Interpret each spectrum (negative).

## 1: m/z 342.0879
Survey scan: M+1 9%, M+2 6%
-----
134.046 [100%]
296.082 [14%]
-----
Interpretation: The ion is C12H16N5O5S-. (p = 1.00). Retention time: 0.9 min. CE 21.5.
Peaks: 134.046 = C4H8NO4- | 296.082 = C11H14N5O3S- (loss of CH2O2)

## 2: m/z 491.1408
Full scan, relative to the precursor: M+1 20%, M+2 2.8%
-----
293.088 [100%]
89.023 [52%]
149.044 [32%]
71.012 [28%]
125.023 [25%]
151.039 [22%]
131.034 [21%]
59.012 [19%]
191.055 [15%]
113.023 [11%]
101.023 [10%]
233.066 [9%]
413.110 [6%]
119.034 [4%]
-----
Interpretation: [M+HCOO]-, C19H26O12, COC(=O)c1ccccc1OC1OC(COC2OCC(O)C(O)C2O)C(O)C(O)C1O, Gaultherin [level 2] A positional isomer or stereoisomer could give the same spectrum. Retention time: 0.9 min. CE 21.5.
Peaks: 151.039 = C8H7O3- | 191.055 = C7H11O6- | 233.066 = C9H13O7- | 293.088 = C11H17O9- (loss of C9H10O5) | 413.110 = C18H21O11- (loss of C2H6O3)

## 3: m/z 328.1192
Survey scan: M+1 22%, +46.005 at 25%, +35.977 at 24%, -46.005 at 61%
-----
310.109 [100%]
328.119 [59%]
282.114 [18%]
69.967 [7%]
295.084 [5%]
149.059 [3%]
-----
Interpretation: Neutral formula C18H19NO5 ([M-H]-); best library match N-trans-Feruloyloctopamine, SMILES c1(OC)cc(C=CC(=O)NCC(O)c2ccc(O)cc2)ccc1O. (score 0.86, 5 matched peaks). Retention time: 0.9 min. CE 21.5.
Peaks: 310.109 = C18H16NO4- (loss of H2O) | 328.119 = C18H18NO5- precursor

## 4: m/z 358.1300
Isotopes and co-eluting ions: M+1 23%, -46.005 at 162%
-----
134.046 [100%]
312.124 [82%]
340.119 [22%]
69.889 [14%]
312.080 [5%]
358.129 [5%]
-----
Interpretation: The ion is C19H20NO6-. This ion alone may not settle the call. (p = 0.98). Retention time: 0.9 min. CE 21.5.
Peaks: 134.046 = C4H8NO4- | 312.124 = C18H18NO4- (loss of CH2O2) | 340.119 = C19H18NO5- (loss of H2O) | 358.129 = C19H20NO6- precursor

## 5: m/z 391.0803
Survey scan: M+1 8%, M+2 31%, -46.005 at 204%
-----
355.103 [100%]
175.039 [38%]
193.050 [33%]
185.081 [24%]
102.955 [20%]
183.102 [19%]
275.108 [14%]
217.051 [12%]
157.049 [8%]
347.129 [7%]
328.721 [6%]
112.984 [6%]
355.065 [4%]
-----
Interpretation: The ion is C16H20ClO9-. Class: Cinnamic acids and derivatives. (p = 0.98). Retention time: 1.0 min. CE 21.5.
Peaks: 175.039 = C10H7O3- | 183.102 = C10H15O3- | 185.081 = C9H13O4- | 193.050 = C10H9O4- (loss of C6H11ClO5) | 355.103 = C16H19O9- (loss of HCl)

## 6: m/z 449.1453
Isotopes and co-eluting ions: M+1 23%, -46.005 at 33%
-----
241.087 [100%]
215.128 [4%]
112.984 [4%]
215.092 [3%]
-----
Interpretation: Ion formula probably C22H25O10-. (p = 0.84). Retention time: 1.0 min. CE 21.5.
Peaks: 215.128 = C11H19O4- | 241.087 = C15H13O3-

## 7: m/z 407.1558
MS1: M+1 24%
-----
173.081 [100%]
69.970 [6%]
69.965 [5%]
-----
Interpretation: The ion is C17H27O11-. (p = 0.95). Retention time: 1.0 min. CE 21.5.
Peaks: 173.081 = C8H13O4-

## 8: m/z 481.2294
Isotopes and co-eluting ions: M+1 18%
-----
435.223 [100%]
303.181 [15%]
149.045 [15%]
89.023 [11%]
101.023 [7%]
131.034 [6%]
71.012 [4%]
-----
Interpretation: The ion is C21H37O12-. (p = 1.00). Retention time: 1.0 min. CE 21.5.
Peaks: 149.045 = C5H9O5- | 303.181 = C15H27O6- (loss of C6H10O6) | 435.223 = C20H35O10- (loss of CH2O2)

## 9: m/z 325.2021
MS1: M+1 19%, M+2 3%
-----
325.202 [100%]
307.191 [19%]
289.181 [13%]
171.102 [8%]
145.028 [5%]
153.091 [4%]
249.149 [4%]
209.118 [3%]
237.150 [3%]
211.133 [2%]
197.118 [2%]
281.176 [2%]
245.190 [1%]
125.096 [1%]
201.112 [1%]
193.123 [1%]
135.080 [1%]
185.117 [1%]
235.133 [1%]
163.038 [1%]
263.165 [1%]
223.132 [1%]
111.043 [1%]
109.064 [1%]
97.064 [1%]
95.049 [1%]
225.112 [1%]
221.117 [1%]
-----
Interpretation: Likely formula C18H30O5 ([M-H]-, ion C18H29O5-). (p = 0.98). Retention time: 1.0 min. CE 21.5.
Peaks: 153.091 = C9H13O2- (loss of C9H16O3) | 171.102 = C9H15O3- (loss of C9H14O2) | 185.117 = C10H17O3- (loss of C8H12O2) | 193.123 = C12H17O2- (loss of C6H12O3) | 197.118 = C11H17O3- (loss of C7H12O2) | 201.112 = C10H17O4- (loss of C8H12O) | 209.118 = C12H17O3- (loss of C6H12O2) | 211.133 = C12H19O3- (loss of C6H10O2) | 221.117 = C13H17O3- (loss of C5H12O2) | 225.112 = C12H17O4- (loss of C6H12O) | 235.133 = C14H19O3- (loss of C4H10O2) | 237.150 = C14H21O3- (loss of C4H8O2) | 245.190 = C17H25O- (loss of CH4O4) | 249.149 = C15H21O3- (loss of C3H8O2) | 263.165 = C16H23O3- (loss of C2H6O2) | 281.176 = C16H25O4- (loss of C2H4O) | 289.181 = C18H25O3- (loss of 2 H2O) | 307.191 = C18H27O4- (loss of H2O) | 325.202 = C18H29O5- precursor

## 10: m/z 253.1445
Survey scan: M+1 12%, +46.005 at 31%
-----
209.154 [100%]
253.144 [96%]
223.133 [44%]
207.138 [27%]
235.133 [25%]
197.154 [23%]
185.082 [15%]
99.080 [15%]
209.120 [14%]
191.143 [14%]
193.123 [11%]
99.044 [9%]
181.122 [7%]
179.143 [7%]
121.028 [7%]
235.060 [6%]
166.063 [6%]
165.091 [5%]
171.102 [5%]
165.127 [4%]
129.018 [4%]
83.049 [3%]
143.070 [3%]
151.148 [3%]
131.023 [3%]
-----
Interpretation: The ion is C14H21O4-. (p = 1.00). Retention time: 1.0 min. CE 21.5.
Peaks: 165.127 = C11H17O- (loss of C3H4O3) | 171.102 = C9H15O3- (loss of C5H6O) | 181.122 = C11H17O2- (loss of C3H4O2) | 185.082 = C9H13O4- (loss of C5H8) | 191.143 = C13H19O- (loss of CH2O3) | 193.123 = C12H17O2- (loss of C2H4O2) | 197.154 = C12H21O2- (loss of C2O2) | 207.138 = C13H19O2- (loss of CH2O2) | 209.154 = C13H21O2- (loss of CO2) | 223.133 = C13H19O3- (loss of CH2O) | 235.133 = C14H19O3- (loss of H2O) | 253.144 = C14H21O4- precursor

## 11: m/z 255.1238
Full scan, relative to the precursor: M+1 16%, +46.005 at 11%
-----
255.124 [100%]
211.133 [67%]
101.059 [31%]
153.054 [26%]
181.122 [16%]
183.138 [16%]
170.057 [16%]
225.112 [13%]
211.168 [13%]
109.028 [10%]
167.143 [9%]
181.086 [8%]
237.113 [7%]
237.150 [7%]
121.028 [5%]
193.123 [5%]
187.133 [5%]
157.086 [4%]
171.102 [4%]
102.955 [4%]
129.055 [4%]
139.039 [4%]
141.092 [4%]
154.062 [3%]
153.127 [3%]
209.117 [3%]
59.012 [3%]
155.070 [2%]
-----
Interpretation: The ion is C13H19O5-. (p = 0.97). Retention time: 1.0 min. CE 21.5.
Peaks: 121.028 = C7H5O2- (loss of C6H14O3) | 129.055 = C6H9O3- (loss of C7H10O2) | 141.092 = C8H13O2- (loss of C5H6O3) | 153.127 = C10H17O- (loss of C3H2O4) | 157.086 = C8H13O3- (loss of C5H6O2) | 167.143 = C11H19O- (loss of C2O4) | 170.057 = C8H10O4-• | 171.102 = C9H15O3- (loss of C4H4O2) | 181.086 = C10H13O3- (loss of C3H6O2) | 181.122 = C11H17O2- (loss of C2H2O3) | 183.138 = C11H19O2- (loss of C2O3) | 193.123 = C12H17O2- (loss of CH2O3) | 209.117 = C12H17O3- (loss of CH2O2) | 211.133 = C12H19O3- (loss of CO2) | 237.113 = C13H17O4- (loss of H2O) | 255.124 = C13H19O5- precursor

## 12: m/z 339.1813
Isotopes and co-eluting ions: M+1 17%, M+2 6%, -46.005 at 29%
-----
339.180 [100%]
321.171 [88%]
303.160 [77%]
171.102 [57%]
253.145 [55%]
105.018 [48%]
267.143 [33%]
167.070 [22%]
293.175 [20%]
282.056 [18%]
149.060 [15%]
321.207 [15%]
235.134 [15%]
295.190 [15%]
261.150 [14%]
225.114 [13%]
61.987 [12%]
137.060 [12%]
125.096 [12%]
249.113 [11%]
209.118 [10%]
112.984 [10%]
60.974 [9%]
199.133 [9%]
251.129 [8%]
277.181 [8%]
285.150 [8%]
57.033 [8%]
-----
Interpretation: The ion is C18H27O6-. (p = 0.99). Retention time: 1.0 min. CE 21.5.
Peaks: 137.060 = C8H9O2- | 149.060 = C9H9O2- (loss of C9H18O4) | 167.070 = C9H11O3- (loss of C9H16O3) | 171.102 = C9H15O3- (loss of C9H12O3) | 199.133 = C11H19O3- (loss of C7H8O3) | 209.118 = C12H17O3- (loss of C6H10O3) | 225.114 = C12H17O4- (loss of C6H10O2) | 235.134 = C14H19O3- (loss of C4H8O3) | 249.113 = C14H17O4- (loss of C4H10O2) | 251.129 = C14H19O4- (loss of C4H8O2) | 253.145 = C14H21O4- (loss of C4H6O2) | 261.150 = C16H21O3- (loss of C2H6O3) | 277.181 = C17H25O3- (loss of CH2O3) | 285.150 = C18H21O3- (loss of 3 H2O) | 293.175 = C17H25O4- (loss of CH2O2) | 295.190 = C17H27O4- (loss of CO2) | 303.160 = C18H23O4- (loss of 2 H2O) | 321.171 = C18H25O5- (loss of H2O) | 339.180 = C18H27O6- precursor

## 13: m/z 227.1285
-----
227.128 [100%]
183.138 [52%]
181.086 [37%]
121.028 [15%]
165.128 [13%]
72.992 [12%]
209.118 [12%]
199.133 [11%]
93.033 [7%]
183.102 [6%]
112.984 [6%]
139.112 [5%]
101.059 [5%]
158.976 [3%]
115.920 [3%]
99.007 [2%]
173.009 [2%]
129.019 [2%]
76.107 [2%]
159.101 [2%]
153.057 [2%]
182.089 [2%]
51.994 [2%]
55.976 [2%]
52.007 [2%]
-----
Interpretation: Likely formula C12H20O4 ([M-H]-, ion C12H19O4-). (p = 0.95). Retention time: 1.1 min. CE 21.5.
Peaks: 139.112 = C9H15O- (loss of C3H4O3) | 165.128 = C11H17O- (loss of CH2O3) | 181.086 = C10H13O3- (loss of C2H6O) | 183.102 = C10H15O3- (loss of C2H4O) | 183.138 = C11H19O2- (loss of CO2) | 199.133 = C11H19O3- (loss of CO) | 209.118 = C12H17O3- (loss of H2O) | 227.128 = C12H19O4- precursor

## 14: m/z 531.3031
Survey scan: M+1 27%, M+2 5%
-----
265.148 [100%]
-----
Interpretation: The ion is C24H51O8S2-. This ion alone may not settle the call. (p = 0.98). Retention time: 1.2 min. CE 21.5.
Peaks: 265.148 = C12H25O4S-

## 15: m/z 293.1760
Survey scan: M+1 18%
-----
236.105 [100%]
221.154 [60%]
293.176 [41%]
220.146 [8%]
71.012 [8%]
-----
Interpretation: The ion is C17H25O4-. (p = 1.00). Retention time: 1.2 min. CE 21.5.
Peaks: 221.154 = C14H21O2- (loss of C3H4O2) | 236.105 = C13H16O4-• | 293.176 = C17H25O4- precursor

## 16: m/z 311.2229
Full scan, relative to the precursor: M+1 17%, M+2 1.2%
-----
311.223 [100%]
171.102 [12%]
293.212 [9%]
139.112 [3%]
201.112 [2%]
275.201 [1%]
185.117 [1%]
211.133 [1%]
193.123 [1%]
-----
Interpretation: The ion is C18H31O4-. (p = 1.00). Retention time: 1.3 min. CE 21.5.
Peaks: 171.102 = C9H15O3- (loss of C9H16O) | 185.117 = C10H17O3- (loss of C8H14O) | 193.123 = C12H17O2- (loss of C6H14O2) | 201.112 = C10H17O4- (loss of C8H14) | 211.133 = C12H19O3- (loss of C6H12O) | 275.201 = C18H27O2- (loss of 2 H2O) | 293.212 = C18H29O3- (loss of H2O) | 311.223 = C18H31O4- precursor

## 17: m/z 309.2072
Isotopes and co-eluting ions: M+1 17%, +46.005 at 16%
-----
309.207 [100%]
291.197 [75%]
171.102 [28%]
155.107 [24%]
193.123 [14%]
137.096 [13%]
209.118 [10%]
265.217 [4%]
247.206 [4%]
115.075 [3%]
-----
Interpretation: Likely formula C18H30O4 ([M-H]-, ion C18H29O4-). Class: Fatty Acyls. (p = 0.99). Retention time: 1.3 min. CE 21.5.
Peaks: 155.107 = C9H15O2- (loss of C9H14O2) | 171.102 = C9H15O3- (loss of C9H14O) | 193.123 = C12H17O2- (loss of C6H12O2) | 209.118 = C12H17O3- (loss of C6H12O) | 247.206 = C17H27O- (loss of CH2O3) | 265.217 = C17H29O2- (loss of CO2) | 291.197 = C18H27O3- (loss of H2O) | 309.207 = C18H29O4- precursor

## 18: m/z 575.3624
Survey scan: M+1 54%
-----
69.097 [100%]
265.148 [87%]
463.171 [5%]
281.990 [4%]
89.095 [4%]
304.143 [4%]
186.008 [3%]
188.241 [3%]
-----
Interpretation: Unassigned. Retention time: 1.4 min. CE 21.5.

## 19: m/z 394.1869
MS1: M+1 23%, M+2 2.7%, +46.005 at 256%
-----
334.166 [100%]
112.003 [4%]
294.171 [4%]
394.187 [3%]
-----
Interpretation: Ion formula probably C20H28NO7-. (p = 0.78). Retention time: 1.5 min. CE 21.5.
Peaks: 334.166 = C18H24NO5- (loss of C2H4O2) | 394.187 = C20H28NO7- precursor

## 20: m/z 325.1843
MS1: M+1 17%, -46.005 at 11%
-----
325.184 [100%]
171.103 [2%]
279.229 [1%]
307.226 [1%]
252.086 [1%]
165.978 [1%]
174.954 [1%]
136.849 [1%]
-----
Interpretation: Not annotated. Retention time: 1.5 min. CE 21.5.

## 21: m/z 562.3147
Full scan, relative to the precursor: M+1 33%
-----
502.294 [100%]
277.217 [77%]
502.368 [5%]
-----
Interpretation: [M+HCOO]- of LPC 18:3, C26H48NO7P (rule-based lipid annotation). Retention time: 1.6 min. CE 21.5.
Peaks: 277.217 = C18H29O2- | 502.294 = C25H45NO7P- (loss of C2H4O2)

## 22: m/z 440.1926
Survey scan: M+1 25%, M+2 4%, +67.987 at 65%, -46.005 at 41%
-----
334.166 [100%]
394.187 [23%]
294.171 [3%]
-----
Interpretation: The ion is C21H30NO9-. (p = 1.00). Retention time: 1.6 min. CE 21.5.
Peaks: 334.166 = C18H24NO5- (loss of C3H6O4) | 394.187 = C20H28NO7- (loss of CH2O2)

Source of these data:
Source: Solanum lycopersicum
Instrument: Thermo Q Exactive Plus Orbitrap
Study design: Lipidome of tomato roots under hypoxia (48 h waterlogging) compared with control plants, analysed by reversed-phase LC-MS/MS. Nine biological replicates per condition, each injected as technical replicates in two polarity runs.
Method: C30 reversed phase, negative mode
Strain: Moneymaker
Material: roots
Treatment: hypoxia (48 h waterlogging)
Extract: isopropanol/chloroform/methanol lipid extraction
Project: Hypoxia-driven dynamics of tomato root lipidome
